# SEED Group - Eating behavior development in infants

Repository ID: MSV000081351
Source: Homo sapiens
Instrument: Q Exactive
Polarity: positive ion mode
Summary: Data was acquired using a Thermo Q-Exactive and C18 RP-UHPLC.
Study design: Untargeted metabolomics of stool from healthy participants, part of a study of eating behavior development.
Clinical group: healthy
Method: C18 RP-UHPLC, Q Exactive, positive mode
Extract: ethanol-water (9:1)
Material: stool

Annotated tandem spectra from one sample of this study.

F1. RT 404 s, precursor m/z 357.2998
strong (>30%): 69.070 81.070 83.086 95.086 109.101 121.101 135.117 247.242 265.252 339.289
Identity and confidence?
[M+H]+ of MG 18:1, C21H40O4. Estimated probability 0.97.
Peak formulas, by exact mass: m/z 339.289 C21H39O3+ (loss of H2O) | m/z 265.252 C18H33O+ (loss of C3H8O3) | m/z 247.242 C18H31+ | m/z 135.117 C10H15+ | m/z 109.101 C8H13+ | m/z 95.086 C7H11+ | m/z 83.086 C6H11+ | m/z 81.070 C6H9+ | m/z 69.070 C5H9+

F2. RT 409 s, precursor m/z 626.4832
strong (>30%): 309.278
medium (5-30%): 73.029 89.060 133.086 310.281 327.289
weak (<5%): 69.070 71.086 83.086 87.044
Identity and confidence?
Likely formula C32H64O10 ([M+NH4]+, ion C32H68NO10+). Estimated probability 0.96.
Peak formulas, by exact mass: m/z 327.289 C20H39O3+ | m/z 309.278 C20H37O2+ | m/z 89.060 C4H9O2+ | m/z 73.029 C3H5O2+ | m/z 69.070 C5H9+

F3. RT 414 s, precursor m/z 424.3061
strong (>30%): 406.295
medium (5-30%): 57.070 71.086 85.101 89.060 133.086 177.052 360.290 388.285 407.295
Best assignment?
Best ion formula, uncertain: C24H42NO5+. Estimated probability 0.84.
Peak formulas, by exact mass: m/z 406.295 C24H40NO4+ (loss of H2O) | m/z 388.285 C24H38NO3+ (loss of 2 H2O) | m/z 360.290 C23H38NO2+ (loss of CH2O2 + H2O) | m/z 85.101 C6H13+ | m/z 71.086 C5H11+ | m/z 57.070 C4H9+

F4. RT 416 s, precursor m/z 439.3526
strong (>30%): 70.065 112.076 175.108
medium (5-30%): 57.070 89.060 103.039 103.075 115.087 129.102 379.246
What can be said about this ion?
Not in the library, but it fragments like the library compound (CCCCCCCCCCCCCCCC(=O)NCCCC(NC(C)=O)C(=O)O) offset by +26.0157 = +C2H2. (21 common, 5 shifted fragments) So [M+H]+ of C25H46N2O4. Probably C2H2 more (two carbons and a double bond); the site is not known. The scaffold is a hypothesis.
Peak formulas, by exact mass: m/z 175.108 C7H15N2O3+ | m/z 129.102 C6H13N2O+ | m/z 115.087 C5H11N2O+ | m/z 112.076 C6H10NO+ | m/z 70.065 C4H8N+ | m/z 57.070 C4H9+

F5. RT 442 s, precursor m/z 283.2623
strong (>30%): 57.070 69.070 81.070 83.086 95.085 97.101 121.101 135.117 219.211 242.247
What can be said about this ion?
Tentative: FA 18:1 (C18H34O2, [M+H]+).
Peak formulas, by exact mass: m/z 219.211 C16H27+ (loss of C2H8O2) | m/z 135.117 C10H15+ | m/z 97.101 C7H13+ | m/z 95.085 C7H11+ | m/z 83.086 C6H11+ | m/z 81.070 C6H9+ | m/z 69.070 C5H9+ | m/z 57.070 C4H9+
